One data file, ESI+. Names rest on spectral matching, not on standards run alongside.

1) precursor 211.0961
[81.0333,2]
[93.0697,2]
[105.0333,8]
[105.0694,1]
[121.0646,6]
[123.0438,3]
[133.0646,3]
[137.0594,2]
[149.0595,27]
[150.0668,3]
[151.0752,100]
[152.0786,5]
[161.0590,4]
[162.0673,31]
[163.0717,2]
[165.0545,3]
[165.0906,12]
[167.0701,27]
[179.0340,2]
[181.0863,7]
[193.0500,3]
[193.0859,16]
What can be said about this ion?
Likely formula C11H14O4 ([M+H]+, ion C11H15O4+). Elutes at 2.7 min.
Possible structures (probability): 7% 1-(3,4-dimethoxyphenyl)propane-1,2,3-triol, COc1ccc(C(O)C(O)CO)cc1OC as [M+H-H2O]+ | 7% COc1ccc(C2OC2CO)cc1OC as [M+H]+ (in silico) | 4% COc1ccc(CCC(=O)O)cc1OC as [M+H]+ | 82% none of these
Assigned peaks: m/z 193.0859 C11H13O3+ loss of H2O | m/z 181.0863 C10H13O3+ loss of CH2O | m/z 167.0701 C9H11O3+ loss of C2H4O | m/z 165.0906 C10H13O2+ loss of CH2O2 | m/z 162.0673 C10H10O2+• | m/z 151.0752 C9H11O2+ loss of C2H4O2 | m/z 149.0595 C9H9O2+ loss of C2H6O2 | m/z 121.0646 C8H9O+ loss of C3H6O3 | m/z 105.0333 C7H5O+ loss of C4H10O3

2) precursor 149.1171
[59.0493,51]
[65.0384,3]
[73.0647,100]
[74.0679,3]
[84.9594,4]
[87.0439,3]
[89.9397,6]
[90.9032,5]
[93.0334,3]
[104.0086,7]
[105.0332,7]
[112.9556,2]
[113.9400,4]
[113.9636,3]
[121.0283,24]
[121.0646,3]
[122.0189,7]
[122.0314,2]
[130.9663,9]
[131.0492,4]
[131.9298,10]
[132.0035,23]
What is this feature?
Likely formula C7H16O3 ([M+H]+, ion C7H17O3+). Elutes at 2.4 min.
Assigned peaks: m/z 73.0647 C4H9O+ loss of C3H8O2 | m/z 59.0493 C3H7O+ loss of C4H10O2

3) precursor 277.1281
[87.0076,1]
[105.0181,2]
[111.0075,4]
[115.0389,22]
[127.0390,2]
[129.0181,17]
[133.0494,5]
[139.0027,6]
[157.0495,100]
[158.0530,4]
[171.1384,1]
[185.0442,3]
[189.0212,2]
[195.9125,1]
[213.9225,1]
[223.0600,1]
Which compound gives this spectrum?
Triethyl citrate, C12H20O7, [M+H]+, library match (level 2). SMILES CCOC(=O)CC(O)(CC(=O)OCC)C(=O)OCC. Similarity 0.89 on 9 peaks. Elutes at 2.5 min.
Assigned peaks: m/z 157.0495 C7H9O4+ loss of C5H12O3 | m/z 133.0494 C5H9O4+ loss of C7H12O3 | m/z 129.0181 C5H5O4+ loss of C7H16O3 | m/z 115.0389 C5H7O3+ loss of C7H14O4 | m/z 111.0075 C5H3O3+ loss of C7H18O4 | m/z 105.0181 C3H5O4+ loss of C9H16O3 | m/z 87.0076 C3H3O3+ loss of C9H18O4

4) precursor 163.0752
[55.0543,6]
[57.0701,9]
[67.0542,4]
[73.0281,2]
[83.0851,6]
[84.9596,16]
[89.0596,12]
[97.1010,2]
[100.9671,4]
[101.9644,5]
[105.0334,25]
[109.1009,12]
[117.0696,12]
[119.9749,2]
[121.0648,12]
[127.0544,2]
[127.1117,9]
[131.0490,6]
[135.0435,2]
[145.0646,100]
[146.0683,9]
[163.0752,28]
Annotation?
The ion is C10H11O2+. Possibly formed in the source. Elutes at 2.5 min.
Assigned peaks: m/z 163.0752 C10H11O2+ precursor | m/z 145.0646 C10H9O+ loss of H2O | m/z 131.0490 C9H7O+ loss of CH4O | m/z 121.0648 C8H9O+ loss of C2H2O | m/z 117.0696 C9H9+ loss of CH2O2 | m/z 105.0334 C7H5O+ loss of C3H6O | m/z 55.0543 C4H7+ loss of C6H4O2

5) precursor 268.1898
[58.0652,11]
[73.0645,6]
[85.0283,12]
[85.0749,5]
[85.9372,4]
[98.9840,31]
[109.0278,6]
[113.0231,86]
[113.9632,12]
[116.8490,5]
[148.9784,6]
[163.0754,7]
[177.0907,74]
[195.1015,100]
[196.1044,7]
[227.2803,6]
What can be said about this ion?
The ion is C15H26NO3+. Elutes at 2.5 min.
Assigned peaks: m/z 195.1015 C11H15O3+ loss of C4H11N | m/z 113.0231 C5H5O3+ loss of C10H21N | m/z 109.0278 C6H5O2+ loss of C9H21NO | m/z 85.0283 C4H5O2+ loss of C11H21NO | m/z 73.0645 C4H9O+ loss of C11H17NO2

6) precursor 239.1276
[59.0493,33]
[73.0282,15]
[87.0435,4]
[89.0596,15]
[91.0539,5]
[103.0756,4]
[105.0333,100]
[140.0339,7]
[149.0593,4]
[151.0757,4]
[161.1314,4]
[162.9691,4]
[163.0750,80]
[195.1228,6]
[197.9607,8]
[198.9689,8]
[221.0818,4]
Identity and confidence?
Likely formula C13H18O4 ([M+H]+, ion C13H19O4+). Elutes at 2.7 min.
Possible structures for C13H18O4 [M+H]+ (probability): 14% 2-[2-(2-methoxyethoxy)ethoxy]-1-phenylethanone, COCCOCCOCC(=O)c1ccccc1 | 9% 1-(2-hydroxypropoxy)propan-2-yl benzoate, CC(O)COCC(C)OC(=O)c1ccccc1 | 77% none of these
Assigned peaks: m/z 163.0750 C10H11O2+ loss of C3H8O2 | m/z 151.0757 C9H11O2+ loss of C4H8O2 | m/z 149.0593 C9H9O2+ loss of C4H10O2 | m/z 105.0333 C7H5O+ loss of C6H14O3 | m/z 91.0539 C7H7+ loss of C6H12O4 | m/z 89.0596 C4H9O2+ loss of C9H10O2 | m/z 73.0282 C3H5O2+ loss of C10H14O2 | m/z 59.0493 C3H7O+ loss of C10H12O3

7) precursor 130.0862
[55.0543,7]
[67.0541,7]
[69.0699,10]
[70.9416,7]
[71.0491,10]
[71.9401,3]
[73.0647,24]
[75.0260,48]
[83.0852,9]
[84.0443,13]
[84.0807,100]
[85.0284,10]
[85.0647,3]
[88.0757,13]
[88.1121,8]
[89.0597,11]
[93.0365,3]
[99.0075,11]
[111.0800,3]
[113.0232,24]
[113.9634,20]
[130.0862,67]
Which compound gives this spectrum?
Likely formula C6H11NO2 ([M+H]+, ion C6H12NO2+). Elutes at 2.4 min.
Assigned peaks: m/z 130.0862 C6H12NO2+ precursor | m/z 89.0597 C4H9O2+ loss of C2H3N | m/z 88.0757 C4H10NO+ loss of C2H2O | m/z 85.0284 C4H5O2+ loss of C2H7N | m/z 84.0807 C5H10N+ loss of CH2O2 | m/z 84.0443 C4H6NO+ loss of C2H6O | m/z 73.0647 C4H9O+ loss of C2H3NO | m/z 71.0491 C4H7O+ loss of C2H5NO | m/z 69.0699 C5H9+ loss of CH3NO2 | m/z 67.0541 C5H7+ loss of CH5NO2 | m/z 55.0543 C4H7+ loss of C2H5NO2

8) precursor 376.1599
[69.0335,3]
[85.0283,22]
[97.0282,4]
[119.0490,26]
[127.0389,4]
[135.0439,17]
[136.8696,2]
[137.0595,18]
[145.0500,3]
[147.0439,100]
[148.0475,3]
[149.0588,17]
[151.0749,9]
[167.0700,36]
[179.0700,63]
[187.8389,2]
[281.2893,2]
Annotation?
Likely formula C16H22O9 ([M+NH4]+, ion C16H26NO9+). Elutes at 2.4 min.
Possible structures for C16H22O9 [M+NH4]+ (probability): 4% COc1cc(C2OC3OC(CO)C(O)C(O)C3OC2CO)ccc1O | 4% COc1cc(C2OC2CO)ccc1OC1OC(CO)C(O)C(O)C1O (in silico) | 3% COc1cc(C2OC3C(OC2CO)OC(CO)C(O)C3O)ccc1O | 89% none of these
Assigned peaks: m/z 179.0700 C10H11O3+ loss of C6H15NO6 | m/z 167.0700 C9H11O3+ | m/z 151.0749 C9H11O2+ | m/z 149.0588 C9H9O2+ | m/z 147.0439 C9H7O2+ | m/z 137.0595 C8H9O2+ | m/z 135.0439 C8H7O2+ | m/z 119.0490 C8H7O+ | m/z 97.0282 C5H5O2+ | m/z 85.0283 C4H5O2+

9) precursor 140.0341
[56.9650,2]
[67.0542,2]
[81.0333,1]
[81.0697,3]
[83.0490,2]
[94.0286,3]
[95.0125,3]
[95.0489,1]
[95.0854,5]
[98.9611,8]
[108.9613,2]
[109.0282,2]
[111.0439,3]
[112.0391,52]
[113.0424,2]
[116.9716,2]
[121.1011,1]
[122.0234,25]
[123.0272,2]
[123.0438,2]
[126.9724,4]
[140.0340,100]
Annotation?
Likely formula C6H5NO3 ([M+H]+, ion C6H6NO3+). Elutes at 2.7 min.
Possible structures for C6H5NO3 [M+H]+ (probability): 16% 5-Hydroxypicolinic acid, O=C(O)c1ccc(O)cn1 | 3% 2-oxo-3H-pyridine-6-carboxylic acid, O=C1CC=CC(C(=O)O)=N1 | 81% none of these
Assigned peaks: m/z 140.0340 C6H6NO3+ precursor | m/z 122.0234 C6H4NO2+ loss of H2O | m/z 112.0391 C5H6NO2+ loss of CO | m/z 95.0125 C5H3O2+ loss of CH3NO | m/z 94.0286 C5H4NO+ loss of CH2O2

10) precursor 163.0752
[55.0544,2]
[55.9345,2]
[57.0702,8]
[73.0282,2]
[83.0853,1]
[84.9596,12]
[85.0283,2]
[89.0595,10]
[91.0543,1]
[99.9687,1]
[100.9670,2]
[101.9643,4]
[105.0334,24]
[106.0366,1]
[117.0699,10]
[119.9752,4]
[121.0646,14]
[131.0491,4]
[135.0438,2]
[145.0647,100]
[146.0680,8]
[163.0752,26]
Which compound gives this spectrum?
The ion is C10H11O2+. Possibly formed in the source. Elutes at 2.6 min.
Assigned peaks: m/z 163.0752 C10H11O2+ precursor | m/z 145.0647 C10H9O+ loss of H2O | m/z 121.0646 C8H9O+ loss of C2H2O | m/z 117.0699 C9H9+ loss of CH2O2 | m/z 105.0334 C7H5O+ loss of C3H6O

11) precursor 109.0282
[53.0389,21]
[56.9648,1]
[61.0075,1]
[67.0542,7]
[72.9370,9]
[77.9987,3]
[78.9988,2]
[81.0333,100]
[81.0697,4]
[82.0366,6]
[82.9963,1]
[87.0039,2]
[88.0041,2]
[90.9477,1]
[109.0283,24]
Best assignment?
The ion is C6H5O2+. Elutes at 2.4 min.
Possible structures (probability): 27% 1,4-benzoquinone, O=C1C=CC(=O)C=C1 as [M+H]+ | 10% 5-Hydroxymethyl-2-furancarboxaldehyde, O=Cc1ccc(CO)o1 as [M+H-H2O]+ | 6% 1,2-Benzoquinone, O=C1C=CC=CC1=O as [M+H]+ | 57% none of these
Assigned peaks: m/z 109.0283 C6H5O2+ precursor | m/z 81.0333 C5H5O+ loss of CO | m/z 53.0389 C4H5+ loss of C2O2

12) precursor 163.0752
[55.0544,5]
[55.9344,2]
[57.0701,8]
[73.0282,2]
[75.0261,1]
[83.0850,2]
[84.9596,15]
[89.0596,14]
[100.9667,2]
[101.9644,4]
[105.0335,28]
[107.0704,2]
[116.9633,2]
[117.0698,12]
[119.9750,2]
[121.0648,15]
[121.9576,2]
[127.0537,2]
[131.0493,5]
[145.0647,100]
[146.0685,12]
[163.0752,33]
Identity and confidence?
The ion is C10H11O2+. Elutes at 2.8 min.
Assigned peaks: m/z 163.0752 C10H11O2+ precursor | m/z 145.0647 C10H9O+ loss of H2O | m/z 131.0493 C9H7O+ loss of CH4O | m/z 121.0648 C8H9O+ loss of C2H2O | m/z 117.0698 C9H9+ loss of CH2O2 | m/z 105.0335 C7H5O+ loss of C3H6O | m/z 55.0544 C4H7+ loss of C6H4O2

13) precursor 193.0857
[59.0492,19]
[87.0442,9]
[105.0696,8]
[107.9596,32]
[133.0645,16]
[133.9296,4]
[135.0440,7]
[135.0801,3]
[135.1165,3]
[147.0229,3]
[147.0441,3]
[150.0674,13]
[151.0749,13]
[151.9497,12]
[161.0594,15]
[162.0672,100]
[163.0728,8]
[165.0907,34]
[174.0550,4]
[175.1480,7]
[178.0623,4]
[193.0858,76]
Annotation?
The ion is C11H13O3+. Elutes at 2.6 min.
Assigned peaks: m/z 193.0858 C11H13O3+ precursor | m/z 165.0907 C10H13O2+ loss of CO | m/z 162.0672 C10H10O2+• | m/z 161.0594 C10H9O2+ loss of CH4O | m/z 151.0749 C9H11O2+ loss of C2H2O | m/z 150.0674 C9H10O2+• | m/z 135.0440 C8H7O2+ loss of C3H6O | m/z 133.0645 C9H9O+ loss of C2H4O2 | m/z 105.0696 C8H9+ loss of C3H4O3 | m/z 87.0442 C4H7O2+ loss of C7H6O | m/z 59.0492 C3H7O+ loss of C8H6O2

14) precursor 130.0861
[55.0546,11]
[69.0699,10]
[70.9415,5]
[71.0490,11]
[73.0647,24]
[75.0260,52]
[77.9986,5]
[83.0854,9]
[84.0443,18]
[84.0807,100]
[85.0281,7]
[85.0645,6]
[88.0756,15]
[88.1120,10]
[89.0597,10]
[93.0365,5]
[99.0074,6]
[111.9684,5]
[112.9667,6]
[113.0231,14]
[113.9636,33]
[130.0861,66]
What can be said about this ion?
Likely formula C6H11NO2 ([M+H]+, ion C6H12NO2+). Elutes at 2.6 min.
Assigned peaks: m/z 130.0861 C6H12NO2+ precursor | m/z 89.0597 C4H9O2+ loss of C2H3N | m/z 88.0756 C4H10NO+ loss of C2H2O | m/z 85.0645 C5H9O+ loss of CH3NO | m/z 85.0281 C4H5O2+ loss of C2H7N | m/z 84.0807 C5H10N+ loss of CH2O2 | m/z 84.0443 C4H6NO+ loss of C2H6O | m/z 73.0647 C4H9O+ loss of C2H3NO | m/z 71.0490 C4H7O+ loss of C2H5NO | m/z 69.0699 C5H9+ loss of CH3NO2 | m/z 55.0546 C4H7+ loss of C2H5NO2

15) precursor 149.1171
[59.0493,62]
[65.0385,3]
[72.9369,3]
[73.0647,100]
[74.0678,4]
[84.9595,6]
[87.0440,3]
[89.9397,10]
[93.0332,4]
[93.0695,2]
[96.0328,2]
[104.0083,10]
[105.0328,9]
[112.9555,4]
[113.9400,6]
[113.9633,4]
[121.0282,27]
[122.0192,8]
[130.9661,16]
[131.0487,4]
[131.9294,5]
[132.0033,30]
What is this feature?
Likely formula C7H16O3 ([M+H]+, ion C7H17O3+). Elutes at 2.6 min.
Assigned peaks: m/z 73.0647 C4H9O+ loss of C3H8O2 | m/z 59.0493 C3H7O+ loss of C4H10O2

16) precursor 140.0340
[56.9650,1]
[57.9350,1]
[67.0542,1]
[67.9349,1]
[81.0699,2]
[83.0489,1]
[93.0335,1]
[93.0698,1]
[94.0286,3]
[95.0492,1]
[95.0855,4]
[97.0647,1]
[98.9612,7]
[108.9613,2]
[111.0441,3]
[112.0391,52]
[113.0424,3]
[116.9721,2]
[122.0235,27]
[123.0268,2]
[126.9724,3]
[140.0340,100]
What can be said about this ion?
Likely formula C6H5NO3 ([M+H]+, ion C6H6NO3+). Elutes at 2.5 min.
Possible structures for C6H5NO3 [M+H]+ (probability): 16% 5-Hydroxypicolinic acid, O=C(O)c1ccc(O)cn1 | 3% 2-oxo-3H-pyridine-6-carboxylic acid, O=C1CC=CC(C(=O)O)=N1 | 81% none of these
Assigned peaks: m/z 140.0340 C6H6NO3+ precursor | m/z 122.0235 C6H4NO2+ loss of H2O | m/z 112.0391 C5H6NO2+ loss of CO | m/z 94.0286 C5H4NO+ loss of CH2O2

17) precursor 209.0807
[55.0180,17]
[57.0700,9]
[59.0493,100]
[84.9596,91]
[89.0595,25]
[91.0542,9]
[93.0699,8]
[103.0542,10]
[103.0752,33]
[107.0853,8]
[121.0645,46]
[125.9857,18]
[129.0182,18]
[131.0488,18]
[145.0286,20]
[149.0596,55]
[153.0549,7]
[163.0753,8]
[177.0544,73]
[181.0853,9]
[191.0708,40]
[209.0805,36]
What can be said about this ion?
The ion is C11H13O4+. Elutes at 2.5 min.
Possible structures for C11H12O4 [M+H]+ (probability): 19% Sinapaldehyde, COc1cc(C=CC=O)cc(OC)c1O | 6% Methyl ferulate, COC(=O)C=Cc1ccc(O)c(OC)c1 | 75% none of these
Assigned peaks: m/z 209.0805 C11H13O4+ precursor | m/z 191.0708 C11H11O3+ loss of H2O | m/z 181.0853 C10H13O3+ loss of CO | m/z 177.0544 C10H9O3+ loss of CH4O | m/z 163.0753 C10H11O2+ loss of CH2O2 | m/z 153.0549 C8H9O3+ loss of C3H4O | m/z 149.0596 C9H9O2+ loss of C2H4O2 | m/z 145.0286 C9H5O2+ loss of C2H8O2 | m/z 131.0488 C9H7O+ loss of C2H6O3 | m/z 129.0182 C5H5O4+ loss of C6H8 | m/z 121.0645 C8H9O+ loss of C3H4O3 | m/z 107.0853 C8H11+ loss of C3H2O4 | m/z 103.0542 C8H7+ loss of C3H6O4 | m/z 93.0699 C7H9+ loss of C4H4O4 | m/z 91.0542 C7H7+ loss of C4H6O4 | m/z 89.0595 C4H9O2+ loss of C7H4O2 | m/z 59.0493 C3H7O+ loss of C8H6O3 | m/z 57.0700 C4H9+ loss of C7H4O4 | m/z 55.0180 C3H3O+ loss of C8H10O3

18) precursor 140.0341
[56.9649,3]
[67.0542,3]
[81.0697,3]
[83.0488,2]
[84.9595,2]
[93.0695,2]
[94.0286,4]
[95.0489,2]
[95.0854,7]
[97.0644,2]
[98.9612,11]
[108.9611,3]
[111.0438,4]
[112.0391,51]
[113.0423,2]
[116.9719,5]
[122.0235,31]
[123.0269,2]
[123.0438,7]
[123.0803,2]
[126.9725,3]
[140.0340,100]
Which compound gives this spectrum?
Likely formula C6H5NO3 ([M+H]+, ion C6H6NO3+). Elutes at 2.9 min.
Possible structures for C6H5NO3 [M+H]+ (probability): 16% 5-Hydroxypicolinic acid, O=C(O)c1ccc(O)cn1 | 3% 2-oxo-3H-pyridine-6-carboxylic acid, O=C1CC=CC(C(=O)O)=N1 | 81% none of these
Assigned peaks: m/z 140.0340 C6H6NO3+ precursor | m/z 122.0235 C6H4NO2+ loss of H2O | m/z 112.0391 C5H6NO2+ loss of CO | m/z 94.0286 C5H4NO+ loss of CH2O2

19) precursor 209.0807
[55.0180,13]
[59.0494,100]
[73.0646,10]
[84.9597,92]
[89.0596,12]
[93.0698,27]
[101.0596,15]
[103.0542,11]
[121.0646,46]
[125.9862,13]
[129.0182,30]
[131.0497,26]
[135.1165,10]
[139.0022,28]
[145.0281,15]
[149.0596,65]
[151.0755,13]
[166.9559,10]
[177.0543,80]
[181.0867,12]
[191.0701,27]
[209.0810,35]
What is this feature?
The ion is C11H13O4+. Elutes at 2.3 min.
Possible structures for C11H12O4 [M+H]+ (probability): 19% Sinapaldehyde, COc1cc(C=CC=O)cc(OC)c1O | 6% Methyl ferulate, COC(=O)C=Cc1ccc(O)c(OC)c1 | 75% none of these
Assigned peaks: m/z 209.0810 C11H13O4+ precursor | m/z 191.0701 C11H11O3+ loss of H2O | m/z 181.0867 C10H13O3+ loss of CO | m/z 177.0543 C10H9O3+ loss of CH4O | m/z 151.0755 C9H11O2+ loss of C2H2O2 | m/z 149.0596 C9H9O2+ loss of C2H4O2 | m/z 145.0281 C9H5O2+ loss of C2H8O2 | m/z 131.0497 C9H7O+ loss of C2H6O3 | m/z 129.0182 C5H5O4+ loss of C6H8 | m/z 121.0646 C8H9O+ loss of C3H4O3 | m/z 103.0542 C8H7+ loss of C3H6O4 | m/z 101.0596 C5H9O2+ loss of C6H4O2 | m/z 93.0698 C7H9+ loss of C4H4O4 | m/z 89.0596 C4H9O2+ loss of C7H4O2 | m/z 73.0646 C4H9O+ loss of C7H4O3 | m/z 59.0494 C3H7O+ loss of C8H6O3 | m/z 55.0180 C3H3O+ loss of C8H10O3

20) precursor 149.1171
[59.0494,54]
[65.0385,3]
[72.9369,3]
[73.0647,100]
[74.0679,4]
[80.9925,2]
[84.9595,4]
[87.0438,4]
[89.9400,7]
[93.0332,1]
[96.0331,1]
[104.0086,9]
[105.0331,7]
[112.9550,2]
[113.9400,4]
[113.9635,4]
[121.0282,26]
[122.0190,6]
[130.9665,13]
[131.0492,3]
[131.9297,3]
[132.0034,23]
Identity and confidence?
Likely formula C7H16O3 ([M+H]+, ion C7H17O3+). Class: Organooxygen compounds. Elutes at 2.8 min.
Assigned peaks: m/z 87.0438 C4H7O2+ loss of C3H10O | m/z 73.0647 C4H9O+ loss of C3H8O2 | m/z 59.0494 C3H7O+ loss of C4H10O2

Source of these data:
Organisms in the study include: Aspergillaceae sp., Meruliaceae sp.
Mass spectrometer: Q Exactive Plus
Extract: 50/50 methanol/water
Material: unwetted wood shavings
Data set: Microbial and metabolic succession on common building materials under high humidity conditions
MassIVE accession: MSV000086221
